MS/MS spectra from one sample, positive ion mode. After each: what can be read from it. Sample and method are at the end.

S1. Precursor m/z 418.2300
MZ 86.096 INT 1000 = C5H12N+
MZ 159.078 INT 272
MZ 272.163 INT 191
MZ 127.041 INT 178
MZ 70.066 INT 168 = C4H8N+
MZ 113.024 INT 155 = C5H5O3+
MZ 176.104 INT 107
MZ 85.029 INT 78 = C4H5O2+
MZ 115.088 INT 78 = C5H11N2O+
MZ 225.126 INT 74
MZ 197.131 INT 71
MZ 383.197 INT 55
MZ 103.040 INT 41 = C4H7O3+
MZ 292.910 INT 38
MZ 387.053 INT 38
MZ 401.236 INT 38
MZ 69.034 INT 36
MZ 163.113 INT 34
Ion C17H32N5O7+, likely [M+H]+ of C17H31N5O7; structure open. Estimated probability 0.95. RT 1.1 min.

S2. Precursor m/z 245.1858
MZ 85.028 INT 1000 = C4H5O2+
MZ 187.096 INT 209
MZ 60.081 INT 124 = C3H10N+
MZ 129.102 INT 76 = C6H13N2O+
MZ 84.081 INT 73 = C5H10N+
MZ 85.065 INT 39
MZ 130.086 INT 39
MZ 245.186 INT 38 = C12H25N2O3+ (precursor)
MZ 86.096 INT 38
MZ 188.071 INT 33
Composition C12H25N2O3+; not identified further. Estimated probability 0.99. RT 1.3 min.

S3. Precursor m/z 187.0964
MZ 123.080 INT 1000
MZ 151.075 INT 327 = C9H11O2+ loss of 2 H2O
MZ 95.085 INT 320 = C7H11+ loss of C2H4O4
MZ 163.940 INT 228
MZ 81.070 INT 168 = C6H9+
MZ 169.086 INT 163 = C9H13O3+ loss of H2O
MZ 55.935 INT 162
MZ 123.945 INT 157
MZ 181.951 INT 150
MZ 146.060 INT 147
MZ 128.951 INT 141
MZ 141.091 INT 119 = C8H13O2+ loss of CH2O2
MZ 105.935 INT 118
MZ 105.070 INT 113 = C8H9+ loss of CH6O4
MZ 124.084 INT 112
MZ 79.054 INT 106 = C6H7+
MZ 90.948 INT 95
MZ 146.961 INT 94
MZ 86.060 INT 89
MZ 88.021 INT 76
MZ 187.097 INT 75 = C9H15O4+ (precursor)
MZ 135.945 INT 68
MZ 164.983 INT 58
MZ 153.956 INT 56
MZ 152.079 INT 49
MZ 136.953 INT 43
MZ 170.060 INT 42
MZ 113.964 INT 41
MZ 118.065 INT 34
MZ 144.081 INT 32
MZ 97.065 INT 31
MZ 88.968 INT 30
MZ 118.942 INT 30
Composition C9H15O4+; not identified further. This ion alone may not settle the call. Estimated probability 0.98. RT 1.2 min.

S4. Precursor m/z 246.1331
MZ 132.029 INT 1000 = C4H6NO4+
MZ 86.024 INT 440 = C3H4NO2+
MZ 153.093 INT 110
MZ 213.112 INT 106
MZ 127.039 INT 105 = C6H7O3+
MZ 102.055 INT 105 = C4H8NO2+
MZ 171.065 INT 93 = C8H11O4+ loss of C3H9NO
MZ 200.131 INT 86
MZ 104.034 INT 80 = C3H6NO3+
MZ 211.096 INT 75 = C11H15O4+ loss of H2O + NH3
MZ 155.034 INT 74
MZ 99.080 INT 69 = C6H11O+
MZ 215.055 INT 66
MZ 193.086 INT 57 = C11H13O3+ loss of 2 H2O + NH3
MZ 195.102 INT 52
MZ 86.097 INT 49 = C5H12N+
MZ 246.133 INT 47 = C11H20NO5+ (precursor)
MZ 71.086 INT 46 = C5H11+
MZ 133.034 INT 44
MZ 85.029 INT 39
MZ 123.080 INT 35
MZ 125.061 INT 34
MZ 183.029 INT 33
MZ 119.087 INT 32
MZ 159.065 INT 31
MZ 81.070 INT 31
MZ 130.050 INT 31
MZ 153.057 INT 30
Ion C11H20NO5+, likely [M+H]+ of C11H19NO5; structure open. Class: Carboxylic acids and derivatives. Estimated probability 0.94. RT 1.5 min.
Possible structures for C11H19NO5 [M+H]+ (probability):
- CCCCCC(=O)CC(NCC(=O)O)C(=O)O (in silico): 0.21
- other: 0.79

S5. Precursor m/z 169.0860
MZ 123.080 INT 1000
MZ 95.085 INT 512 = C7H11+ loss of C2H2O3
MZ 151.075 INT 222 = C9H11O2+ loss of H2O
MZ 169.088 INT 169
MZ 81.070 INT 153 = C6H9+ loss of C3H4O3
MZ 105.070 INT 139 = C8H9+ loss of CH2O2 + H2O
MZ 107.960 INT 126
MZ 79.054 INT 124 = C6H7+ loss of C3H6O3
MZ 125.060 INT 122 = C7H9O2+ loss of C2H4O
MZ 141.055 INT 117 = C7H9O3+ loss of C2H4
MZ 109.065 INT 97 = C7H9O+ loss of C2H4O2
MZ 124.085 INT 94
MZ 111.044 INT 88 = C6H7O2+ loss of C3H6O
MZ 146.982 INT 80
MZ 97.065 INT 74 = C6H9O+ loss of C3H4O2
MZ 95.049 INT 66 = C6H7O+ loss of C3H6O2
MZ 89.071 INT 66
MZ 124.077 INT 62
MZ 96.089 INT 56
MZ 67.054 INT 55 = C5H7+
MZ 55.018 INT 54 = C3H3O+
MZ 72.045 INT 51
MZ 128.971 INT 48
MZ 127.088 INT 46
MZ 85.076 INT 45
MZ 107.086 INT 42 = C8H11+ loss of CH2O3
MZ 133.065 INT 41 = C9H9O+ loss of 2 H2O
MZ 86.060 INT 37
MZ 109.029 INT 36
MZ 56.966 INT 36
MZ 93.070 INT 34
MZ 116.967 INT 32
MZ 153.093 INT 31
Composition C9H13O3+; not identified further. Possibly formed in the source. Estimated probability 1.00. Co-elutes with S3, which gives this ion as a fragment: possibly formed in the source. RT 1.2 min.

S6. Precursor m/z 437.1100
MZ 287.054 INT 1000 = C15H11O6+
MZ 139.039 INT 366 = C7H7O3+
MZ 305.065 INT 357 = C15H13O7+
MZ 259.063 INT 194
MZ 288.062 INT 170
MZ 167.072 INT 140
MZ 269.046 INT 96 = C15H9O5+
MZ 155.034 INT 95 = C7H7O4+
MZ 70.065 INT 84
MZ 151.040 INT 69
MZ 163.040 INT 66 = C9H7O3+
MZ 175.041 INT 63
MZ 149.025 INT 57 = C8H5O3+
MZ 306.071 INT 51
MZ 181.979 INT 37
MZ 217.052 INT 36
MZ 242.226 INT 34
MZ 223.097 INT 33
MZ 150.033 INT 32
MZ 166.037 INT 30
Composition C20H21O11+; not identified further. Estimated probability 0.99. RT 1.3 min.

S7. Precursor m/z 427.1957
MZ 265.143 INT 1000 = C15H21O4+
MZ 247.132 INT 546 = C15H19O3+
MZ 175.075 INT 341 = C11H11O2+
MZ 233.117 INT 328 = C14H17O3+
MZ 203.109 INT 290
MZ 135.082 INT 287
MZ 161.098 INT 203
MZ 175.114 INT 198
MZ 187.114 INT 192
MZ 85.029 INT 191 = C4H5O2+
MZ 217.125 INT 181
MZ 229.126 INT 175
MZ 165.092 INT 173
MZ 266.150 INT 169
MZ 251.131 INT 163
MZ 201.129 INT 156 = C14H17O+
MZ 173.097 INT 149 = C12H13O+
MZ 223.096 INT 137 = C12H15O4+
MZ 111.045 INT 97 = C6H7O2+
MZ 157.103 INT 96
MZ 70.066 INT 95
MZ 211.114 INT 94
MZ 95.050 INT 92 = C6H7O+
MZ 119.086 INT 91 = C9H11+
MZ 139.041 INT 83
MZ 265.116 INT 82
MZ 199.113 INT 76
MZ 145.102 INT 75 = C11H13+
MZ 109.065 INT 75 = C7H9O+
MZ 159.118 INT 74
MZ 159.082 INT 74
MZ 193.087 INT 74 = C11H13O3+
MZ 219.104 INT 74
MZ 201.093 INT 65
MZ 84.081 INT 64
MZ 97.029 INT 64 = C5H5O2+
Ion C21H31O9+, likely [M+H]+ of C21H30O9; structure open. Estimated probability 0.92. RT 1.3 min.

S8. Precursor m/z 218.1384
MZ 183.102 INT 1000 = C10H15O3+ loss of H2O + NH3
MZ 144.081 INT 383
MZ 99.044 INT 283 = C5H7O2+
MZ 165.091 INT 227 = C10H13O2+ loss of 2 H2O + NH3
MZ 184.105 INT 139
MZ 155.107 INT 135 = C9H15O2+ loss of CH5NO2
MZ 194.944 INT 112
MZ 145.084 INT 110
MZ 127.075 INT 70 = C7H11O2+ loss of C3H9NO2
MZ 137.096 INT 63 = C9H13O+ loss of CH7NO3
MZ 123.080 INT 63
MZ 141.091 INT 46 = C8H13O2+ loss of C2H7NO2
MZ 125.060 INT 43 = C7H9O2+ loss of C3H11NO2
MZ 166.094 INT 33
Ion C10H20NO4+, likely [M+NH4]+ of C10H16O4; structure open. Estimated probability 0.95. RT 1.3 min.
Possible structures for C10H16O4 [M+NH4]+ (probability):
- 6,9-dioxo-decanoic acid, CC(=O)CCC(=O)CCCCC(=O)O: 0.44
- other: 0.56

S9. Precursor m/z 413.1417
MZ 136.062 INT 1000 = C5H6N5+
MZ 162.041 INT 895
MZ 281.098 INT 768
MZ 184.076 INT 357
MZ 120.066 INT 195 = C4H10NO3+
MZ 127.039 INT 186
MZ 70.065 INT 185
MZ 85.029 INT 129 = C4H5O2+
MZ 282.105 INT 111 = C7H16N5O7+
MZ 137.061 INT 95 = C8H9O2+
MZ 116.072 INT 53
MZ 145.051 INT 52
MZ 86.097 INT 51
MZ 163.046 INT 51
MZ 249.114 INT 50
MZ 281.070 INT 47
MZ 84.081 INT 44
MZ 101.060 INT 36
MZ 103.039 INT 35
MZ 60.045 INT 33
MZ 120.081 INT 31
C15H20N6O8, [M+H]+: N6-Threonylcarbamoyladenosine or an isomer (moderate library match). CC(O)C(NC(=O)Nc1ncnc2c1ncn2C1OC(CO)C(O)C1O)C(=O)O. Compound class: Nucleosides, nucleotides, and analogues > Purine nucleosides. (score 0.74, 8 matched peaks). RT 1.5 min.

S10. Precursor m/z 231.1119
MZ 158.096 INT 1000 = C11H12N+ loss of C2H3NO2
MZ 179.107 INT 820
MZ 188.071 INT 278 = C11H10NO2+ loss of C2H5N
MZ 214.086 INT 269 = C13H12NO2+ loss of NH3
MZ 197.117 INT 228
MZ 168.081 INT 181 = C12H10N+ loss of CH5NO2
MZ 231.113 INT 163 = C13H15N2O2+ (precursor)
MZ 130.065 INT 153 = C9H8N+
MZ 159.100 INT 132
MZ 161.096 INT 129
MZ 146.060 INT 101 = C9H8NO+ loss of C4H7NO
MZ 107.049 INT 77
MZ 144.081 INT 66 = C10H10N+ loss of C3H5NO2
MZ 215.089 INT 63
MZ 154.065 INT 62 = C11H8N+ loss of C2H7NO2
MZ 74.024 INT 49 = C2H4NO2+
MZ 71.049 INT 49
MZ 169.085 INT 38
MZ 180.110 INT 38
MZ 109.065 INT 37
MZ 189.074 INT 37
MZ 137.096 INT 34
MZ 133.101 INT 34
MZ 153.091 INT 32
Tentative: Tetrahydroharman-3-carboxylic acid (C13H14N2O2, [M+H]+), CC1NC(C(=O)O)Cc2c1[nH]c1ccccc21, or a close isomer. Class: Alkaloids and derivatives > Harmala alkaloids. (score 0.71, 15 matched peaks). RT 1.5 min.

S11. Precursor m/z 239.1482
MZ 89.060 INT 1000 = C4H9O2+
MZ 133.086 INT 376 = C6H13O3+
MZ 223.094 INT 227
MZ 194.944 INT 168
MZ 217.959 INT 152
MZ 216.919 INT 89
MZ 136.905 INT 89
MZ 239.149 INT 87 = C10H23O6+ (precursor)
MZ 177.114 INT 51
MZ 57.071 INT 51 = C4H9+
MZ 95.050 INT 49 = C6H7O+
MZ 215.921 INT 49
MZ 90.064 INT 47
MZ 95.086 INT 45 = C7H11+
MZ 99.045 INT 43 = C5H7O2+
MZ 177.093 INT 40
MZ 188.924 INT 38
MZ 203.094 INT 38
MZ 192.104 INT 35
MZ 81.071 INT 34
MZ 195.125 INT 30
Ion C10H23O6+, likely [M+H]+ of C10H22O6; structure open. Estimated probability 0.93. RT 0.9 min.
Possible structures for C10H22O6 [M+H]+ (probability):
- pentaethylene glycol, OCCOCCOCCOCCOCCO: 0.45
- other: 0.55

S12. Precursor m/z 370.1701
MZ 127.039 INT 1000 = C6H7O3+
MZ 145.050 INT 764 = C6H9O4+
MZ 103.039 INT 642 = C4H7O3+
MZ 85.028 INT 561 = C4H5O2+
MZ 163.060 INT 384 = C6H11O5+
MZ 114.091 INT 280
MZ 84.081 INT 156
MZ 97.029 INT 90 = C5H5O2+
MZ 99.045 INT 86 = C5H7O2+
MZ 109.030 INT 86 = C6H5O2+
MZ 156.078 INT 83
MZ 70.066 INT 70
MZ 91.058 INT 69
MZ 110.072 INT 62
MZ 285.012 INT 57
MZ 351.029 INT 47
MZ 86.097 INT 40
MZ 144.960 INT 39
Composition C14H28NO10+; not identified further. Class: Saccharolipids. Estimated probability 1.00. RT 1.0 min.

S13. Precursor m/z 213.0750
MZ 155.070 INT 1000 = C8H11O3+ loss of C2H2O2
MZ 163.039 INT 758 = C9H7O3+ loss of CH6O2
MZ 140.047 INT 709
MZ 153.091 INT 550
MZ 116.071 INT 488
MZ 107.049 INT 444 = C7H7O+
MZ 169.086 INT 430 = C9H13O3+ loss of CO2
MZ 167.070 INT 299 = C9H11O3+ loss of CH2O2
MZ 98.060 INT 282
MZ 137.060 INT 250 = C8H9O2+ loss of C2H4O3
MZ 109.065 INT 230 = C7H9O+
MZ 168.083 INT 228
MZ 135.044 INT 207 = C8H7O2+ loss of C2H6O3
MZ 95.049 INT 205 = C6H7O+
MZ 213.076 INT 202 = C10H13O5+ (precursor)
MZ 81.070 INT 173 = C6H9+
MZ 88.076 INT 161
MZ 110.060 INT 153
MZ 195.101 INT 149
MZ 107.086 INT 138 = C8H11+
MZ 155.106 INT 134
MZ 127.039 INT 132 = C6H7O3+ loss of C4H6O2
MZ 127.112 INT 132
MZ 123.044 INT 127 = C7H7O2+ loss of C3H6O3
MZ 93.070 INT 126 = C7H9+
MZ 177.091 INT 116
MZ 154.065 INT 109
MZ 71.049 INT 108 = C4H7O+
MZ 149.096 INT 104
MZ 141.055 INT 101 = C7H9O3+ loss of C3H4O2
MZ 164.042 INT 98
MZ 195.065 INT 97 = C10H11O4+ loss of H2O
MZ 125.061 INT 93
MZ 167.107 INT 93
MZ 135.081 INT 92 = C9H11O+ loss of CH2O4
MZ 95.085 INT 90 = C7H11+
Ion C10H13O5+, likely [M+H]+ of C10H12O5; structure open. Estimated probability 0.95. RT 1.5 min.
Possible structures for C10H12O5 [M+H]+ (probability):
- Danielone, COc1cc(C(=O)CO)cc(OC)c1O: 0.52
- 2-hydroxy-1-(3-hydroxy-2,4-dimethoxyphenyl)ethanone, COc1ccc(C(=O)CO)c(OC)c1O: 0.03
- other: 0.45

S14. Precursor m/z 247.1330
MZ 85.028 INT 1000 = C4H5O2+
MZ 247.133 INT 933 = C15H19O3+ (precursor)
MZ 171.067 INT 626
MZ 199.112 INT 552 = C14H15O+ loss of CH4O2
MZ 213.112 INT 550
MZ 153.091 INT 474 = C9H13O2+ loss of C6H6O
MZ 165.093 INT 466
MZ 95.049 INT 399 = C6H7O+
MZ 123.080 INT 390
MZ 188.070 INT 389
MZ 119.087 INT 387 = C9H11+
MZ 189.094 INT 364
MZ 159.080 INT 345 = C11H11O+ loss of C4H8O2
MZ 145.103 INT 340
MZ 131.087 INT 319
MZ 107.085 INT 318 = C8H11+
MZ 83.049 INT 306 = C5H7O+
MZ 217.121 INT 305 = C14H17O2+ loss of CH2O
MZ 161.096 INT 303 = C11H13O+ loss of C4H6O2
MZ 195.101 INT 303 = C11H15O3+ loss of C4H4
MZ 135.080 INT 302 = C9H11O+
MZ 181.050 INT 288
MZ 111.044 INT 286 = C6H7O2+
MZ 149.098 INT 279
MZ 97.066 INT 273 = C6H9O+
MZ 147.082 INT 272
MZ 105.071 INT 270 = C8H9+
MZ 125.061 INT 266 = C7H9O2+
MZ 201.130 INT 260
MZ 109.066 INT 254 = C7H9O+
MZ 173.134 INT 254
MZ 187.114 INT 251
MZ 193.088 INT 227
MZ 95.086 INT 227 = C7H11+
MZ 81.071 INT 219 = C6H9+
MZ 187.078 INT 219
Composition C15H19O3+; not identified further. Estimated probability 0.98. RT 1.4 min.

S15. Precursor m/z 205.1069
MZ 123.080 INT 1000
MZ 151.075 INT 555 = C9H11O2+ loss of 3 H2O
MZ 169.086 INT 254 = C9H13O3+ loss of 2 H2O
MZ 187.096 INT 234 = C9H15O4+ loss of H2O
MZ 95.085 INT 226 = C7H11+
MZ 163.940 INT 195
MZ 81.070 INT 170 = C6H9+
MZ 141.091 INT 170 = C8H13O2+ loss of CH2O2 + H2O
MZ 181.953 INT 122
MZ 188.071 INT 120
MZ 128.951 INT 100
MZ 105.070 INT 95 = C8H9+
MZ 147.042 INT 91
MZ 124.084 INT 86
MZ 146.060 INT 80
MZ 79.054 INT 71 = C6H7+
MZ 141.980 INT 68
MZ 152.079 INT 67
MZ 146.961 INT 63
MZ 55.935 INT 59
MZ 123.947 INT 48
MZ 170.092 INT 43
MZ 116.054 INT 43
MZ 105.936 INT 42
MZ 149.098 INT 42
MZ 135.947 INT 40
MZ 139.984 INT 39
MZ 146.029 INT 37
MZ 90.949 INT 37
MZ 133.066 INT 32
MZ 145.067 INT 31
MZ 147.082 INT 31
Ion C9H17O5+, likely [M+H]+ of C9H16O5; structure open. Estimated probability 0.96. RT 1.2 min.
Possible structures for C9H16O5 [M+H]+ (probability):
- 4-hydroxynonanedioic acid, O=C(O)CCCCC(O)CCC(=O)O: 0.15
- 3-hydroxynonanedioic acid, O=C(O)CCCCCC(O)CC(=O)O (in silico): 0.08
- 2-hydroxynonanedioic acid, O=C(O)CCCCCCC(O)C(=O)O: 0.07
- other: 0.70

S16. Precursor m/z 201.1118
MZ 99.044 INT 1000 = C5H7O2+
MZ 183.102 INT 650 = C10H15O3+ loss of H2O
MZ 165.091 INT 351 = C10H13O2+ loss of 2 H2O
MZ 155.106 INT 308 = C9H15O2+ loss of CH2O2
MZ 137.096 INT 236 = C9H13O+ loss of CH2O2 + H2O
MZ 123.080 INT 221
MZ 127.075 INT 199 = C7H11O2+ loss of C3H6O2
MZ 141.091 INT 188 = C8H13O2+ loss of C2H4O2
MZ 95.085 INT 151 = C7H11+
MZ 128.952 INT 150
MZ 125.060 INT 150 = C7H9O2+ loss of C3H8O2
MZ 62.060 INT 125
MZ 81.070 INT 104 = C6H9+
MZ 71.049 INT 102 = C4H7O+
MZ 146.961 INT 98
MZ 184.106 INT 94
MZ 184.136 INT 92
MZ 155.975 INT 92
MZ 119.086 INT 86 = C9H11+ loss of CH6O4
MZ 93.070 INT 85 = C7H9+
MZ 177.957 INT 84
MZ 169.013 INT 83
MZ 97.065 INT 82 = C6H9O+
MZ 147.081 INT 81 = C10H11O+ loss of 3 H2O
MZ 109.101 INT 80 = C8H13+ loss of C2H4O4
MZ 95.049 INT 61 = C6H7O+
MZ 109.065 INT 57 = C7H9O+ loss of C3H8O3
MZ 131.976 INT 57
MZ 166.097 INT 53
MZ 148.977 INT 52
MZ 100.048 INT 49
MZ 90.948 INT 44
MZ 139.077 INT 44
MZ 166.125 INT 43
MZ 156.111 INT 43
MZ 158.961 INT 42
Ion C10H17O4+, likely [M+H]+ of C10H16O4; structure open. Estimated probability 0.88. RT 1.4 min.
Possible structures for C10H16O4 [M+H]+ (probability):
- 6,9-dioxo-decanoic acid, CC(=O)CCC(=O)CCCCC(=O)O: 0.31
- other: 0.69

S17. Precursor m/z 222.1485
MZ 222.149 INT 1000 = C13H20NO2+ (precursor)
MZ 136.112 INT 837 = C9H14N+ loss of C4H6O2
MZ 87.044 INT 436 = C4H7O2+
MZ 155.975 INT 187
MZ 200.972 INT 171
MZ 177.956 INT 109
MZ 137.115 INT 96
MZ 199.997 INT 93
MZ 113.964 INT 73
MZ 141.959 INT 67
MZ 176.981 INT 67
MZ 159.969 INT 66
MZ 156.982 INT 63
MZ 205.122 INT 35 = C13H17O2+ loss of NH3
MZ 99.044 INT 32
MZ 174.995 INT 31
MZ 131.976 INT 31
MZ 149.098 INT 29
MZ 95.050 INT 28
MZ 137.966 INT 27
Composition C13H20NO2+; not identified further. Estimated probability 0.91. RT 1.5 min.

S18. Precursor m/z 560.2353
MZ 167.070 INT 1000 = C9H11O3+
MZ 168.074 INT 127
MZ 345.139 INT 115 = C12H25O11+
MZ 313.110 INT 62 = C11H21O10+
MZ 333.137 INT 30
Ion C25H38NO13+, likely [M+NH4]+ of C25H34O13; structure open. Estimated probability 0.99. RT 0.9 min.

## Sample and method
Organism: Homo sapiens
Instrument: Q Exactive
Preparation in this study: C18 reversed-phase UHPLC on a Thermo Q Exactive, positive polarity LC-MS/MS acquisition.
Material: feces
Method: C18 RP-UHPLC, positive mode, Q Exactive
Dataset: ONR HumanStudy
Tags: Sleep
MassIVE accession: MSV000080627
